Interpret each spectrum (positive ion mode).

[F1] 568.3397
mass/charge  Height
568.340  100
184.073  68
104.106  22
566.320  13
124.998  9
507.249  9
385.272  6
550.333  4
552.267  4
lysophosphatidylcholine; LPC 22:6; C30H50NO7P; [M+H]+. Observed at 7.3 min.

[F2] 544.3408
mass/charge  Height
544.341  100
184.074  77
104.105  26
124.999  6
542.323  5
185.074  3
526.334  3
Peaks explained: 184.074 C5H15NO4P+, 124.999 C2H6O4P+. Fragments are those of a lysophosphatidylcholine. Mass fits LPC 20:4, C28H50NO7P, as [M+H]+. Observed at 7.4 min.

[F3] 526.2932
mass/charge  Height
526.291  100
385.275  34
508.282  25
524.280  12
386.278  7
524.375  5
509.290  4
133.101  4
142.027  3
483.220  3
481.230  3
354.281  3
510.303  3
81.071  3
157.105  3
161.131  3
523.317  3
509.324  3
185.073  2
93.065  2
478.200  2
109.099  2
Fragments are those of a lysophosphatidylethanolamine. Mass fits LPE 22:6, C27H44NO7P, as [M+H]+. Observed at 7.4 min.

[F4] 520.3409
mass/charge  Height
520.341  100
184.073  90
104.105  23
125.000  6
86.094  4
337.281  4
Main product ions: 184.073 C5H15NO4P+, 125.000 C2H6O4P+. lysophosphatidylcholine; LPC 18:2; C26H50NO7P; [M+H]+. Observed at 7.4 min.

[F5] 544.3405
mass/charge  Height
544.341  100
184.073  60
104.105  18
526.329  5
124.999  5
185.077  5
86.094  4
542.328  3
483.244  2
Assigned ions: 526.329 C28H49NO6P+, 184.073 C5H15NO4P+, 124.999 C2H6O4P+. Lipid: LPC 20:4 (C28H50NO7P, [M+H]+). Observed at 7.4 min.

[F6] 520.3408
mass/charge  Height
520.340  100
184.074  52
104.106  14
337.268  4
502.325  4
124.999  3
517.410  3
LPC 18:2, C26H50NO7P, [M+H]+; lysophosphatidylcholine by its class-specific fragments. Observed at 7.4 min.

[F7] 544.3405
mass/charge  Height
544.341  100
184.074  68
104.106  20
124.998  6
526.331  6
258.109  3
[M+H]+ of LPC 20:4, C28H50NO7P (rule-based lipid annotation). Observed at 7.4 min.

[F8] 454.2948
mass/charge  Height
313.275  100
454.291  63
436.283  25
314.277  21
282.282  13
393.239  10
[M+H]+ of LPE 16:0, C21H44NO7P (rule-based lipid annotation). Branching and the place of the chain on the backbone are not determined. Observed at 7.5 min.

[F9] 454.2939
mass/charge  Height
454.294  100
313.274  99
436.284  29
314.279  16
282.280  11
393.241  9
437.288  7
Lipid: LPE 16:0 (C21H44NO7P, [M+H]+). Observed at 7.6 min.

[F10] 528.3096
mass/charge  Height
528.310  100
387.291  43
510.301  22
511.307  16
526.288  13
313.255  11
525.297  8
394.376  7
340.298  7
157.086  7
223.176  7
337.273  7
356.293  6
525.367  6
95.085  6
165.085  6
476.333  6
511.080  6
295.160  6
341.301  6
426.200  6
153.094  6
[M+H]+ of LPE 22:5, C27H46NO7P (rule-based lipid annotation). The chain is known only by its carbons and double bonds. Observed at 7.7 min.

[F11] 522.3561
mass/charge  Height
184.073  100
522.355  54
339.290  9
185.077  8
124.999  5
The ion is C26H53NO7P+. Class: Glycerophospholipids. Observed at 7.7 min.

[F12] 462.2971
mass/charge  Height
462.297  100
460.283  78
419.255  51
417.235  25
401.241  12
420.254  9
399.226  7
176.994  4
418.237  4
No confident match or formula. Observed at 7.8 min.

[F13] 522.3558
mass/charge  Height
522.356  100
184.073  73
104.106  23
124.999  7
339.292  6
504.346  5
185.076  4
Fragments: 184.073 C5H15NO4P+, 124.999 C2H6O4P+, 104.106 C5H14NO+. LPC 18:1, C26H52NO7P, [M+H]+; lysophosphatidylcholine by its class-specific fragments. Observed at 7.9 min.

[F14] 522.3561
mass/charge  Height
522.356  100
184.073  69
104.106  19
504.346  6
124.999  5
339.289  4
Assigned ions: 339.289 C21H39O3+, 184.073 C5H15NO4P+, 124.999 C2H6O4P+, 104.106 C5H14NO+. Lipid: LPC 18:1 (C26H52NO7P, [M+H]+). Observed at 7.9 min.

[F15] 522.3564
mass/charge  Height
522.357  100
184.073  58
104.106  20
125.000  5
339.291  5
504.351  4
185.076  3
Assigned ions: 184.073 C5H15NO4P+, 125.000 C2H6O4P+, 104.106 C5H14NO+. Level 3: LPC 18:1 | C26H52NO7P | [M+H]+. Observed at 7.9 min.

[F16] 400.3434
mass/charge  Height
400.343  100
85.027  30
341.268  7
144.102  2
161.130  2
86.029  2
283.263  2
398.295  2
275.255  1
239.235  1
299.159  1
Main product ions: 341.268 C20H37O4+, 283.263 C18H35O2+, 144.102 C7H14NO2+. Lipid: CAR 16:0 (C23H45NO4, [M+H]+). The spectrum gives chain length, not branching or attachment site. Observed at 8.0 min.

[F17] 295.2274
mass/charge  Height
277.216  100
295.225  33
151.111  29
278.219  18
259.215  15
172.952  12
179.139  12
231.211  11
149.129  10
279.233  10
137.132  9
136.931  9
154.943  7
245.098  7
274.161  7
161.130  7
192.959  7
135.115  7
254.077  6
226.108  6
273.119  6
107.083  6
Fragment formulas: 277.216 C18H29O2+, 151.111 C10H15O+. The ion is C18H31O3+. Observed at 8.0 min.

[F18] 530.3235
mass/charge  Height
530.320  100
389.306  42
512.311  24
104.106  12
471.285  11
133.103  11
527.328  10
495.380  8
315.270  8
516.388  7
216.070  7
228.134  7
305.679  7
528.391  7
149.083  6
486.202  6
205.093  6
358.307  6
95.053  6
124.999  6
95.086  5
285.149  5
Fragments are those of a lysophosphatidylethanolamine. Mass fits LPE 22:4, C27H48NO7P, as [M+H]+. Observed at 8.0 min.

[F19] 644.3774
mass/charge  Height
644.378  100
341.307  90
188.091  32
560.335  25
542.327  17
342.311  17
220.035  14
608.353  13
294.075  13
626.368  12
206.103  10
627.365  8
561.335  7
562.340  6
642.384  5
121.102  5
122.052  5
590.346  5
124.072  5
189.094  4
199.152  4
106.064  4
Peaks explained: 608.353 C29H55NO10P+, 590.346 C29H53NO9P+, 560.335 C28H51NO8P+, 188.091 C8H14NO4+, 121.102 C9H13+. Ion C29H59NO12P+, likely [M+H]+ of C29H58NO12P; structure open. Class: Glycerophospholipids. Observed at 8.2 min.
Possible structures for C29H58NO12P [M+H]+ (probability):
- CCCCCCCCCCCCCCCCCC(=O)OCC(O)COP(=O)(O)OCCNCC1(O)OCC(O)C(O)C1O 32%
- CCCCCCCCCCCCCCCCCC(=O)OC(CO)COP(=O)(O)OCCNCC1(O)OCC(O)C(O)C1O 17%
- not listed 51%

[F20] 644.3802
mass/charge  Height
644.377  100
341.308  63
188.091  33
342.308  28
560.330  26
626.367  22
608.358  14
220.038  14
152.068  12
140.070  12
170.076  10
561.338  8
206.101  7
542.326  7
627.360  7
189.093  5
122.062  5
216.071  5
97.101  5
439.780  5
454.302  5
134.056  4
Fragments: 626.367 C29H57NO11P+, 561.338 C25H54O11P+, 216.071 C5H14NO8+, 206.101 C8H16NO5+, 188.091 C8H14NO4+, 140.070 C7H10NO2+. Ion C29H59NO12P+, likely [M+H]+ of C29H58NO12P; structure open. Observed at 8.2 min.
Possible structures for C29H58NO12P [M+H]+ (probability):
- CCCCCCCCCCCCCCCCCC(=O)OCC(O)COP(=O)(O)OCCNCC1(O)OCC(O)C(O)C1O 32%
- CCCCCCCCCCCCCCCCCC(=O)OC(CO)COP(=O)(O)OCCNCC1(O)OCC(O)C(O)C1O 17%
- not listed 51%

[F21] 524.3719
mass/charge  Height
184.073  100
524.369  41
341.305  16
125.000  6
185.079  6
Fragment formulas: 341.305 C21H41O3+, 184.073 C5H15NO4P+, 125.000 C2H6O4P+. The ion is C26H55NO7P+. Observed at 8.3 min.

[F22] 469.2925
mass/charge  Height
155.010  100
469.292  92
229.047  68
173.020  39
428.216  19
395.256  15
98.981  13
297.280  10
Lipid LPG O-16:1 (C22H45O8P, [M+H]+); chains and positions are not fixed. Observed at 8.4 min.

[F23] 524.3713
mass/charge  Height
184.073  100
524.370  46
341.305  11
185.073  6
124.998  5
The ion is C26H55NO7P+. Class: Glycerophospholipids. Observed at 8.4 min.

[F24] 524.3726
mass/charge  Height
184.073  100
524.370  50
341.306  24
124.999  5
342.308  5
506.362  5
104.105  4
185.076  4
lysophosphatidylcholine; LPC 18:0; C26H54NO7P; [M+H]+. Observed at 8.4 min.

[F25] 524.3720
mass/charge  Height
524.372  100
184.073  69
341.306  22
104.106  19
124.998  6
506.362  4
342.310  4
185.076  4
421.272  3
Lipid: LPC 18:0 (C26H54NO7P, [M+H]+). Observed at 8.5 min.

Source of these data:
Source: Mus musculus
MS platform: maXis
Genotype: Iga knockout
Strain: C57Bl/6
Method: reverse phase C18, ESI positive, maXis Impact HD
Health: NASH, obesity, no IgA
Time: 6 months
Treatment: high-fat diet
Material: feces
Extract: ethanol-water (9:1)
Antibiotics: none
Title: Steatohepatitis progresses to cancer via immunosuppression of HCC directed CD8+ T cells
